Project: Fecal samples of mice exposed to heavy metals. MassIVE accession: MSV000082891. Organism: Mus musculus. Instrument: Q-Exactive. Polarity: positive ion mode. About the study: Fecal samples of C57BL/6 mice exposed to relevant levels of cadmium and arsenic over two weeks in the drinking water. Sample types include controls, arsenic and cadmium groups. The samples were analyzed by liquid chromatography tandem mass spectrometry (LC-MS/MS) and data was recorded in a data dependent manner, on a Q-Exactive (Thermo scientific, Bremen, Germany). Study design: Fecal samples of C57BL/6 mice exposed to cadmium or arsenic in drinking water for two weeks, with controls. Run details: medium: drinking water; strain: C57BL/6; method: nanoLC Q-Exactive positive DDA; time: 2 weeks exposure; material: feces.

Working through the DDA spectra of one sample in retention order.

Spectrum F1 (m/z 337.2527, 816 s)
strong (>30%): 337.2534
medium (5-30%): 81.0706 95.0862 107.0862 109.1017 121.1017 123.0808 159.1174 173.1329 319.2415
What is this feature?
Ion formula probably C24H33O+.
Peak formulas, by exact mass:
  81.0706 C6H9+
  95.0862 C7H11+
  107.0862 C8H11+
  109.1017 C8H13+
  121.1017 C9H13+
  123.0808 C8H11O+
  159.1174 C12H15+ loss of C12H18O
  173.1329 C13H17+ loss of C11H16O
  319.2415 C24H31+ loss of H2O
  337.2534 C24H33O+ precursor

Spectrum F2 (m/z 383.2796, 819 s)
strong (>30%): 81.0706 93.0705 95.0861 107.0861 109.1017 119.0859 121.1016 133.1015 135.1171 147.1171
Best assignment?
C22H39O5+; most likely C22H38O5 as [M+H]+. No structure assigned.
Peak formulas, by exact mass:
  81.0706 C6H9+
  93.0705 C7H9+
  95.0861 C7H11+
  107.0861 C8H11+
  109.1017 C8H13+
  119.0859 C9H11+
  121.1016 C9H13+
  133.1015 C10H13+
  135.1171 C10H15+
  147.1171 C11H15+

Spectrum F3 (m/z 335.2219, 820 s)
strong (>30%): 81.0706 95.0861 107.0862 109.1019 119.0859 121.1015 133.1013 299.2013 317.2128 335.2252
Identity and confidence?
Level 3: related to the [M+H]+ ion of 6-Oxocativic acid, CC1=CC(=O)C2C(C)(C)CCCC2(C)C1CCC(C)CC(=O)O, with +O -H2 (+13.9793 Da). (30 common, 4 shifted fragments) Likely C20H30O4, observed as [M+H]+. Treat the relationship as a lead only.
Peak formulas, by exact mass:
  81.0706 C6H9+
  95.0861 C7H11+
  107.0862 C8H11+
  109.1019 C8H13+
  119.0859 C9H11+
  121.1015 C9H13+
  133.1013 C10H13+
  299.2013 C20H27O2+ loss of 2 H2O
  317.2128 C20H29O3+ loss of H2O
  335.2252 C20H31O4+ precursor

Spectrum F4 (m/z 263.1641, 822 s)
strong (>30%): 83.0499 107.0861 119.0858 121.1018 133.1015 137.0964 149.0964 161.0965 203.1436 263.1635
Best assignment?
The ion is best explained as C16H23O3+.
Peak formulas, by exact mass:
  83.0499 C5H7O+ loss of C11H16O2
  107.0861 C8H11+ loss of C8H12O3
  119.0858 C9H11+ loss of C7H12O3
  121.1018 C9H13+ loss of C7H10O3
  133.1015 C10H13+ loss of C6H10O3
  137.0964 C9H13O+ loss of C7H10O2
  149.0964 C10H13O+ loss of C6H10O2
  161.0965 C11H13O+ loss of C5H10O2
  203.1436 C14H19O+ loss of C2H4O2
  263.1635 C16H23O3+ precursor

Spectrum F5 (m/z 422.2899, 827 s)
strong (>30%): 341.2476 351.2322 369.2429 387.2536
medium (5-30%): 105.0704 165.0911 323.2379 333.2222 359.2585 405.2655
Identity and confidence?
C24H40NO5+; most likely C24H36O5 as [M+NH4]+. No structure assigned.
Peak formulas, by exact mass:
  105.0704 C8H9+
  165.0911 C10H13O2+
  323.2379 C23H31O+ loss of CH9NO4
  333.2222 C24H29O+ loss of H11NO4
  341.2476 C23H33O2+ loss of CH7NO3
  351.2322 C24H31O2+ loss of H9NO3
  359.2585 C23H35O3+ loss of CH5NO2
  369.2429 C24H33O3+ loss of 2 H2O + NH3
  387.2536 C24H35O4+ loss of H2O + NH3
  405.2655 C24H37O5+ loss of NH3

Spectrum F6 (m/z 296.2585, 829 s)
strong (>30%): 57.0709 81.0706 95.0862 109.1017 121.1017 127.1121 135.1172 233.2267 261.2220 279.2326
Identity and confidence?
Composition C18H34NO2+; not identified further.
Peak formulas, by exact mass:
  57.0709 C4H9+
  81.0706 C6H9+
  95.0862 C7H11+
  109.1017 C8H13+ loss of C10H21NO2
  121.1017 C9H13+ loss of C9H21NO2
  127.1121 C8H15O+ loss of C10H19NO
  135.1172 C10H15+ loss of C8H19NO2
  233.2267 C17H29+ loss of CH5NO2
  261.2220 C18H29O+ loss of H2O + NH3
  279.2326 C18H31O2+ loss of NH3

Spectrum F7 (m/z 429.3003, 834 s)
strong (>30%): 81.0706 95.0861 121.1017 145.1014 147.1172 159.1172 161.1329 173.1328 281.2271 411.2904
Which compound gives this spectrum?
Level 3: related to the [M+H]+ ion of Hecogenin, CC1CCC2(OC1)OC1CC3C4CCC5CC(O)CCC5(C)C4CC(=O)C3(C)C1C2C, with -H2 (-2.0157 Da). (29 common, 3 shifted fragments) So [M+H]+ of C27H40O4. The scaffold is a hypothesis.
Peak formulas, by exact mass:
  81.0706 C6H9+
  95.0861 C7H11+
  121.1017 C9H13+
  145.1014 C11H13+
  147.1172 C11H15+
  159.1172 C12H15+
  161.1329 C12H17+
  173.1328 C13H17+
  281.2271 C21H29+ loss of C6H12O4
  411.2904 C27H39O3+ loss of H2O

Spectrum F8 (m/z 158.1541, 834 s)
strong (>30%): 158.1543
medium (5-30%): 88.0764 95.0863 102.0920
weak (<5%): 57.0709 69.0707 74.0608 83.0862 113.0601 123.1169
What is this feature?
C9H20NO+; most likely C9H19NO as [M+H]+. No structure assigned.
Possible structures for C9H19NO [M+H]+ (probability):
  0.31 Nonanamide, CCCCCCCCC(N)=O
  0.69 none of these
Peak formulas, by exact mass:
  57.0709 C4H9+ loss of C5H11NO
  69.0707 C5H9+ loss of C4H11NO
  74.0608 C3H8NO+ loss of C6H12
  83.0862 C6H11+ loss of C3H9NO
  88.0764 C4H10NO+ loss of C5H10
  95.0863 C7H11+ loss of C2H9NO
  102.0920 C5H12NO+ loss of C4H8
  123.1169 C9H15+ loss of H2O + NH3
  158.1543 C9H20NO+ precursor

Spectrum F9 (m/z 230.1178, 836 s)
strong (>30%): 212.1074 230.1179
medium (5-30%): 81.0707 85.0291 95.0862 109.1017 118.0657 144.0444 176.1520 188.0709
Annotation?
C14H16NO2+; most likely C14H15NO2 as [M+H]+. No structure assigned.
Peak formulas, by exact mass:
  81.0707 C6H9+ loss of C8H7NO2
  85.0291 C4H5O2+ loss of C10H11N
  95.0862 C7H11+ loss of C7H5NO2
  109.1017 C8H13+ loss of C6H3NO2
  118.0657 C8H8N+ loss of C6H8O2
  144.0444 C9H6NO+ loss of C5H10O
  188.0709 C11H10NO2+ loss of C3H6
  212.1074 C14H14NO+ loss of H2O
  230.1179 C14H16NO2+ precursor

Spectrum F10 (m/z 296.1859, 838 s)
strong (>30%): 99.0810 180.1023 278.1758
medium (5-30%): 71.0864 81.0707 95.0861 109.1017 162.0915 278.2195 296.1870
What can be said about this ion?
C16H26NO4+; most likely C16H25NO4 as [M+H]+. No structure assigned.
Peak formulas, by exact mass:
  71.0864 C5H11+
  81.0707 C6H9+
  95.0861 C7H11+
  99.0810 C6H11O+ loss of C10H15NO3
  109.1017 C8H13+ loss of C8H13NO4
  162.0915 C10H12NO+ loss of C6H14O3
  180.1023 C10H14NO2+ loss of C6H12O2
  278.1758 C16H24NO3+ loss of H2O
  296.1870 C16H26NO4+ precursor

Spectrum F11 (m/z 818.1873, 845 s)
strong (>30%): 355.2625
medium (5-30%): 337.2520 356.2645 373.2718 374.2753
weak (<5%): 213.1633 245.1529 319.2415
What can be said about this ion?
No annotation.

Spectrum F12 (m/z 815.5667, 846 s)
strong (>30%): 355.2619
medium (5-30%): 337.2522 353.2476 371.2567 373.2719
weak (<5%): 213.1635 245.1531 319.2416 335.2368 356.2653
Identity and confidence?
Unassigned.

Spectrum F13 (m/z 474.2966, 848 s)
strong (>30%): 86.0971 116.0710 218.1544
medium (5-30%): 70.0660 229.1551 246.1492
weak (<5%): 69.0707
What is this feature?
Composition C26H40N3O5+; not identified further.
Peak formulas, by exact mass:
  70.0660 C4H8N+
  86.0971 C5H12N+
  116.0710 C5H10NO2+
  218.1544 C14H20NO+
  229.1551 C11H21N2O3+
  246.1492 C15H20NO2+

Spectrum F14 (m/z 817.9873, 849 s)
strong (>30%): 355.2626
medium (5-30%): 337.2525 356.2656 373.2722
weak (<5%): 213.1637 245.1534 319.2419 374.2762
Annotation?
Unknown.

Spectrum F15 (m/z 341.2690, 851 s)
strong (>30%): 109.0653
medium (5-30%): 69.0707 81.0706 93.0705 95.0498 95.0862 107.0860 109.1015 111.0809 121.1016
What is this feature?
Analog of methyl (2E,4E,8E)-7,13-dihydroxy-4,8,12-trimethyltetradeca-2,4,8-trienoate (COC(=O)C=CC(C)=CCC(O)C(C)=CCCC(C)C(C)O); mass difference +30.0470, +C2H6. 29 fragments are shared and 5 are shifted. Formula C20H36O4, [M+H]+. Treat the relationship as a lead only.
Peak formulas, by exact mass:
  69.0707 C5H9+
  81.0706 C6H9+
  93.0705 C7H9+
  95.0498 C6H7O+
  95.0862 C7H11+
  107.0860 C8H11+
  109.0653 C7H9O+
  109.1015 C8H13+
  111.0809 C7H11O+
  121.1016 C9H13+

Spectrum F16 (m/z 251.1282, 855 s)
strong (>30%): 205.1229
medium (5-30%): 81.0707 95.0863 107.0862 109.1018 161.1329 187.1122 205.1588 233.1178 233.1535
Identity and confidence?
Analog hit: a known compound | CC(C(=O)O)=C1CCC2(C)CCC(O)C(C)C2C1=O | [M+H]+ | delta -16.0313 | -CH4. 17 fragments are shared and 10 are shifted. Ion C14H19O4+, neutral C14H18O4. Treat the relationship as a lead only.
Peak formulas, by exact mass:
  81.0707 C6H9+ loss of C8H10O4
  95.0863 C7H11+ loss of C7H8O4
  107.0862 C8H11+ loss of C6H8O4
  109.1018 C8H13+ loss of C6H6O4
  161.1329 C12H17+ loss of C2H2O4
  187.1122 C13H15O+ loss of CH2O2 + H2O
  205.1229 C13H17O2+ loss of CH2O2
  233.1178 C14H17O3+ loss of H2O

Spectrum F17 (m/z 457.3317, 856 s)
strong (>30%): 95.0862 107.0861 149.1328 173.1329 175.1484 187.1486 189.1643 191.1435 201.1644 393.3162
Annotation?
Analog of Platanic acid (CC(=O)C1CCC2(C(=O)O)CCC3(C)C(CCC4C5(C)CCC(O)C(C)(C)C5CCC43C)C12); mass difference -2.0157, -H2. (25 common, 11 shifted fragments) So [M+H]+ of C29H44O4. Most simply two fewer hydrogens (one more ring or double bond), position undetermined. The link is tentative.
Peak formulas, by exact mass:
  95.0862 C7H11+
  107.0861 C8H11+
  149.1328 C11H17+
  173.1329 C13H17+
  175.1484 C13H19+
  187.1486 C14H19+
  189.1643 C14H21+
  191.1435 C13H19O+
  201.1644 C15H21+
  393.3162 C28H41O+ loss of CH2O2 + H2O

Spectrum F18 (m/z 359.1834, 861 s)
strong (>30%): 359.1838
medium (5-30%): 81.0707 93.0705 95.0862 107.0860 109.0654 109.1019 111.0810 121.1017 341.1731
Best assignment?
C19H28NaO5+; most likely C19H28O5 as [M+Na]+. No structure assigned.
Peak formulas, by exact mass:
  81.0707 C6H9+
  93.0705 C7H9+
  95.0862 C7H11+
  107.0860 C8H11+
  109.0654 C7H9O+
  109.1019 C8H13+
  111.0810 C7H11O+
  121.1017 C9H13+
  341.1731 C19H26NaO4+ loss of H2O
  359.1838 C19H28NaO5+ precursor

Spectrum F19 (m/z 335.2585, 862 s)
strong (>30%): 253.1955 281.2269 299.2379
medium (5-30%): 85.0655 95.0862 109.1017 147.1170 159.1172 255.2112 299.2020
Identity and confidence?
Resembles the [M+H-H2O]+ spectrum of aphidicolin (CC1(CO)C(O)CCC2(C)C1CCC1CC3CC12CCC3(O)CO, m/z 321.2424); the precursor differs by +CH2. 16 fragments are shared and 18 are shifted. Ion formula C21H35O3+. The scaffold is a hypothesis.
Peak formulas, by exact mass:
  95.0862 C7H11+
  109.1017 C8H13+
  147.1170 C11H15+ loss of C10H20O3
  159.1172 C12H15+ loss of C9H20O3
  253.1955 C19H25+ loss of C2H10O3
  255.2112 C19H27+ loss of C2H8O3
  281.2269 C21H29+ loss of 3 H2O
  299.2379 C21H31O+ loss of 2 H2O

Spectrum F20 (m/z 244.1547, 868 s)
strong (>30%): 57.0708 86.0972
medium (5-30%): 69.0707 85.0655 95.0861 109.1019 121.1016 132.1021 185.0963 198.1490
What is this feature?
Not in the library, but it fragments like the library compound (CCCCC(=O)NC(CC(C)C)C(=O)O) offset by +27.9949 = +CO. (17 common, 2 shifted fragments) Likely C12H21NO4, observed as [M+H]+. Treat the relationship as a lead only.
Peak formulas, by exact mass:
  57.0708 C4H9+ loss of C8H13NO4
  69.0707 C5H9+ loss of C7H13NO4
  85.0655 C5H9O+ loss of C7H13NO3
  86.0972 C5H12N+ loss of C7H10O4
  95.0861 C7H11+ loss of C5H11NO4
  109.1019 C8H13+ loss of C4H9NO4
  121.1016 C9H13+ loss of C3H9NO4
  132.1021 C6H14NO2+ loss of C6H8O2
  198.1490 C11H20NO2+ loss of CH2O2
